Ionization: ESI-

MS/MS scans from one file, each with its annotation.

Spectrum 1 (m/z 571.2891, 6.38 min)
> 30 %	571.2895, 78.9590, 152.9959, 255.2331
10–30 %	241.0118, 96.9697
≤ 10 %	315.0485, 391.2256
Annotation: Fragments are those of a lysophosphatidylinositol. Mass fits LPI 16:0, C25H49O12P, as [M-H]-. Branching and the place of the chain on the backbone are not determined.
Peaks:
78.9590 O3P-
96.9697 H2O4P-
152.9959 C3H6O5P-
241.0118 C6H10O8P-
255.2331 C16H31O2-
315.0485 C9H16O10P-
391.2256 C19H36O6P- (C6H12O6 lost)
571.2895 precursor

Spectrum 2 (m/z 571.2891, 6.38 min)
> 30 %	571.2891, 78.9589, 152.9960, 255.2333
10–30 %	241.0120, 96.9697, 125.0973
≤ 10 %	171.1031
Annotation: Fragments are those of a lysophosphatidylinositol. Mass fits LPI 16:0, C25H49O12P, as [M-H]-.
Peaks:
78.9589 O3P-
96.9697 H2O4P-
125.0973 C8H13O-
152.9960 C3H6O5P-
171.1031 C9H15O3-
241.0120 C6H10O8P-
255.2333 C16H31O2-
571.2891 precursor

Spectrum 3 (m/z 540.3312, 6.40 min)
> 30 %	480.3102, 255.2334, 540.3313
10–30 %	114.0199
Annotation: Ion formula C25H51NO9P-; adduct and structure open. Likely class: Glycerophospholipids. Confidence 1.00.
Peaks:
114.0199 C4H4NO3-
255.2334 C16H31O2-
480.3102 C23H47NO7P- (C2H4O2 lost)
540.3313 precursor

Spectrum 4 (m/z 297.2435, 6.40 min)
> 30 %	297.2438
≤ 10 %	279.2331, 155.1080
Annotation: Ion formula C18H33O3-; adduct and structure open. Likely class: Fatty Acyls. Confidence 1.00.
Peaks:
155.1080 C9H15O2- (C9H18O lost)
279.2331 C18H31O2- (H2O lost)
297.2438 precursor

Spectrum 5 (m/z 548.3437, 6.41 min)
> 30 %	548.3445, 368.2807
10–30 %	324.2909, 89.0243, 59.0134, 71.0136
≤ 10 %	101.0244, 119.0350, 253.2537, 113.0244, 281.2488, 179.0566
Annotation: Ion formula C27H50NO10-; adduct and structure open. Confidence 0.99.
Peaks:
59.0134 C2H3O2-
71.0136 C3H3O2-
89.0243 C3H5O3-
101.0244 C4H5O3-
113.0244 C5H5O3-
119.0350 C4H7O4-
179.0566 C6H11O6-
253.2537 C17H33O-
281.2488 C18H33O2-
324.2909 C20H38NO2-
368.2807 C21H38NO4- (C6H12O6 lost)
548.3445 precursor

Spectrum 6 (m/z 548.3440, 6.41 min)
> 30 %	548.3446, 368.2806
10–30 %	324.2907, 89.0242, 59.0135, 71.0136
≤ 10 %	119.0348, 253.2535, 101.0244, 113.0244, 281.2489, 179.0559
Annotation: Ion formula C27H50NO10-; adduct and structure open. Confidence 0.99.
Peaks:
59.0135 C2H3O2-
71.0136 C3H3O2-
89.0242 C3H5O3-
101.0244 C4H5O3-
113.0244 C5H5O3-
119.0348 C4H7O4-
179.0559 C6H11O6-
253.2535 C17H33O-
281.2489 C18H33O2-
324.2907 C20H38NO2-
368.2806 C21H38NO4- (C6H12O6 lost)
548.3446 precursor

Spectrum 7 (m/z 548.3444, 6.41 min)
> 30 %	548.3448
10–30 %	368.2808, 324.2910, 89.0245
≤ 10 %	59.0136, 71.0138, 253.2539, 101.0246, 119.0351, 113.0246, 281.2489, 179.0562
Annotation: C27H50NO10-; most likely C27H51NO10 as [M-H]-. No structure assigned. Likely class: Fatty Acyls. Confidence 0.96.
Peaks:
59.0136 C2H3O2-
71.0138 C3H3O2-
89.0245 C3H5O3-
101.0246 C4H5O3-
113.0246 C5H5O3-
119.0351 C4H7O4-
179.0562 C6H11O6-
253.2539 C17H33O-
281.2489 C18H33O2-
324.2910 C20H38NO2-
368.2808 C21H38NO4- (C6H12O6 lost)
548.3448 precursor

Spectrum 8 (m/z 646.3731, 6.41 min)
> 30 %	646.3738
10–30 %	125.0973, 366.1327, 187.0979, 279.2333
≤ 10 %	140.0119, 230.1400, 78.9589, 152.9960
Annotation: Ion formula C32H57NO10P-; adduct and structure open. Confidence 1.00.
Peaks:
78.9589 O3P-
125.0973 C8H13O-
140.0119 C2H7NO4P-
152.9960 C3H6O5P-
187.0979 C9H15O4-
230.1400 C11H20NO4-
279.2333 C18H31O2-
366.1327 C14H25NO8P-
646.3738 precursor

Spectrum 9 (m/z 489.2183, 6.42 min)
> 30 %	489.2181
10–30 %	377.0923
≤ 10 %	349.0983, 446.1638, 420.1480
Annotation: C32H29N2O3-; most likely C32H30N2O3 as [M-H]-. No structure assigned. Confidence 0.97.
Peaks:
349.0983 C23H13N2O2- (C9H16O lost)
377.0923 C24H13N2O3- (C8H16 lost)
420.1480 C27H20N2O3-•
446.1638 C29H22N2O3-•
489.2181 precursor
Structure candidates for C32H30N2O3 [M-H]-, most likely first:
Terrequinone A, C=CC(C)(C)c1[nH]c2ccccc2c1C1=C(O)C(CC=C(C)C)=C(c2c[nH]c3ccccc23)C(=O)C1=O, p=27%
C=CC(C)(C)c1[nH]c2ccccc2c1C1=C(CC=C(C)C)C(O)=C(c2c[nH]c3ccccc23)C(=O)C1=O, p=7%
C=CC(C)(C)n1cc(C2=C(O)C(=O)C(c3c[nH]c4ccccc34)=C(CC=C(C)C)C2=O)c2ccccc21 (in silico), p=7%
other, p=59%

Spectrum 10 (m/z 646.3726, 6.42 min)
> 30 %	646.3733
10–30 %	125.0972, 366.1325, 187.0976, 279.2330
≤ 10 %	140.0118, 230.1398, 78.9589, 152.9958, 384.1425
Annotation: Ion formula C32H57NO10P-; adduct and structure open. Confidence 1.00.
Peaks:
78.9589 O3P-
125.0972 C8H13O-
140.0118 C2H7NO4P-
152.9958 C3H6O5P-
187.0976 C9H15O4-
230.1398 C11H20NO4-
279.2330 C18H31O2-
366.1325 C14H25NO8P-
384.1425 C14H27NO9P-
646.3733 precursor

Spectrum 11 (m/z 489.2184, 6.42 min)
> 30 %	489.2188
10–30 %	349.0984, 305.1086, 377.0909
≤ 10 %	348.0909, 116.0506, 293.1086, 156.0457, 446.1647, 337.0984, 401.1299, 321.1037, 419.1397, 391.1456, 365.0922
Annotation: C32H29N2O3-; most likely C32H30N2O3 as [M-H]-. No structure assigned. Confidence 0.99.
Peaks:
116.0506 C8H6N-
156.0457 C10H6NO-
293.1086 C21H13N2- (C11H16O3 lost)
305.1086 C22H13N2- (C10H16O3 lost)
321.1037 C22H13N2O- (C10H16O2 lost)
337.0984 C22H13N2O2- (C10H16O lost)
348.0909 C23H12N2O2-•
349.0984 C23H13N2O2- (C9H16O lost)
391.1456 C26H19N2O2- (C6H10O lost)
401.1299 C27H17N2O2- (C5H12O lost)
419.1397 C27H19N2O3- (C5H10 lost)
446.1647 C29H22N2O3-•
489.2188 precursor
Structure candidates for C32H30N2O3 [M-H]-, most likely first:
Terrequinone A, C=CC(C)(C)c1[nH]c2ccccc2c1C1=C(O)C(=O)C(c2c[nH]c3ccccc23)=C(CC=C(C)C)C1=O, p=19%
C=CC(C)(C)c1[nH]c2ccccc2c1C1=C(CC=C(C)C)C(O)=C(c2c[nH]c3ccccc23)C(=O)C1=O, p=11%
C=CC(C)(C)n1cc(C2=C(O)C(=O)C(c3c[nH]c4ccccc34)=C(CC=C(C)C)C2=O)c2ccccc21 (in silico), p=7%
other, p=63%

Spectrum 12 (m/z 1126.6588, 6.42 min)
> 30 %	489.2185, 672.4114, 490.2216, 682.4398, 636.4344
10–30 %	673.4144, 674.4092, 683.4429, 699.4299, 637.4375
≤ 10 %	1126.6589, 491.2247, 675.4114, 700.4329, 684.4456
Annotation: Not annotated.

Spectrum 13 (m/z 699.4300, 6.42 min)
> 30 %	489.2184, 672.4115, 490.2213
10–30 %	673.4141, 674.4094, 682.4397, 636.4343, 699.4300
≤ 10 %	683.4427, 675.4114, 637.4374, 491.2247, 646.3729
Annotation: No annotation.

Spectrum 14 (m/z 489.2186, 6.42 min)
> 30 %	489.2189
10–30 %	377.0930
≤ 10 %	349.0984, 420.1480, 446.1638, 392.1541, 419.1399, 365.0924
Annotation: C32H29N2O3-; most likely C32H30N2O3 as [M-H]-. No structure assigned. Confidence 0.98.
Peaks:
349.0984 C23H13N2O2- (C9H16O lost)
365.0924 C23H13N2O3- (C9H16 lost)
377.0930 C24H13N2O3- (C8H16 lost)
392.1541 C26H20N2O2-•
419.1399 C27H19N2O3- (C5H10 lost)
420.1480 C27H20N2O3-•
446.1638 C29H22N2O3-•
489.2189 precursor
Structure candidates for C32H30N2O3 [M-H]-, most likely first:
Terrequinone A, C=CC(C)(C)c1[nH]c2ccccc2c1C1=C(O)C(CC=C(C)C)=C(c2c[nH]c3ccccc23)C(=O)C1=O, p=27%
C=CC(C)(C)c1[nH]c2ccccc2c1C1=C(CC=C(C)C)C(O)=C(c2c[nH]c3ccccc23)C(=O)C1=O, p=7%
C=CC(C)(C)n1cc(C2=C(O)C(=O)C(c3c[nH]c4ccccc34)=C(CC=C(C)C)C2=O)c2ccccc21 (in silico), p=7%
other, p=59%

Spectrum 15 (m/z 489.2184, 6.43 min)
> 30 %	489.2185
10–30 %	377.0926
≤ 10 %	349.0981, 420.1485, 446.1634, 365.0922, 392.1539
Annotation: C32H29N2O3-; most likely C32H30N2O3 as [M-H]-. No structure assigned. Confidence 0.98.
Peaks:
349.0981 C23H13N2O2- (C9H16O lost)
377.0926 C24H13N2O3- (C8H16 lost)
392.1539 C26H20N2O2-•
420.1485 C27H20N2O3-•
446.1634 C29H22N2O3-•
489.2185 precursor
Structure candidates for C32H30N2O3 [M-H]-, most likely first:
Terrequinone A, C=CC(C)(C)c1[nH]c2ccccc2c1C1=C(O)C(CC=C(C)C)=C(c2c[nH]c3ccccc23)C(=O)C1=O, p=27%
C=CC(C)(C)c1[nH]c2ccccc2c1C1=C(CC=C(C)C)C(O)=C(c2c[nH]c3ccccc23)C(=O)C1=O, p=7%
C=CC(C)(C)n1cc(C2=C(O)C(=O)C(c3c[nH]c4ccccc34)=C(CC=C(C)C)C2=O)c2ccccc21 (in silico), p=7%
other, p=59%

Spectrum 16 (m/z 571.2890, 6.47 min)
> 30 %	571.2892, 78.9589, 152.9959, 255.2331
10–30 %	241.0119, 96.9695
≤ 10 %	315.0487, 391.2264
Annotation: Lipid: LPI 16:0 (C25H49O12P, [M-H]-).
Peaks:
78.9589 O3P-
96.9695 H2O4P-
152.9959 C3H6O5P-
241.0119 C6H10O8P-
255.2331 C16H31O2-
315.0487 C9H16O10P-
391.2264 C19H36O6P- (C6H12O6 lost)
571.2892 precursor

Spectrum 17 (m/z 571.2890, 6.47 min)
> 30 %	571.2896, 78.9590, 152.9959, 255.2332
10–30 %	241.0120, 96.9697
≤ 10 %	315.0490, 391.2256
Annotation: LPI 16:0, C25H49O12P, [M-H]-; lysophosphatidylinositol by its class-specific fragments.
Peaks:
78.9590 O3P-
96.9697 H2O4P-
152.9959 C3H6O5P-
241.0120 C6H10O8P-
255.2332 C16H31O2-
315.0490 C9H16O10P-
391.2256 C19H36O6P- (C6H12O6 lost)
571.2896 precursor

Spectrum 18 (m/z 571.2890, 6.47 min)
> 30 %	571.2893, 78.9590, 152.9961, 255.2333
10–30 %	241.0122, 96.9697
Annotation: lysophosphatidylinositol; LPI 16:0; C25H49O12P; [M-H]-.
Peaks:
78.9590 O3P-
96.9697 H2O4P-
152.9961 C3H6O5P-
241.0122 C6H10O8P-
255.2333 C16H31O2-
571.2893 precursor

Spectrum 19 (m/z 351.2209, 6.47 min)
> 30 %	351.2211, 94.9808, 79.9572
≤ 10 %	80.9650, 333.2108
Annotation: C17H35O5S-; most likely C17H36O5S as [M-H]-. No structure assigned. Confidence 0.98.
Peaks:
80.9650 HO3S-
94.9808 CH3O3S-
333.2108 C17H33O4S- (H2O lost)
351.2211 precursor
Structure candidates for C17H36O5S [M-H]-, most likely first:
CCCCCCCCCCCCCCOCC(O)CS(=O)(=O)O (in silico), p=8%
CCCCCCCCCCCCCCC(O)C(O)CS(=O)(=O)O (in silico), p=7%
other, p=85%

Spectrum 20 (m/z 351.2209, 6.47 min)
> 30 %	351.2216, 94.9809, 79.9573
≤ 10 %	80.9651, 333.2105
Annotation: C17H35O5S-; most likely C17H36O5S as [M-H]-. No structure assigned. Confidence 0.98.
Peaks:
80.9651 HO3S-
94.9809 CH3O3S-
333.2105 C17H33O4S- (H2O lost)
351.2216 precursor
Structure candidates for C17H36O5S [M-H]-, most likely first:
CCCCCCCCCCCCCCOCC(O)CS(=O)(=O)O (in silico), p=8%
CCCCCCCCCCCCCCC(O)C(O)CS(=O)(=O)O (in silico), p=7%
other, p=85%
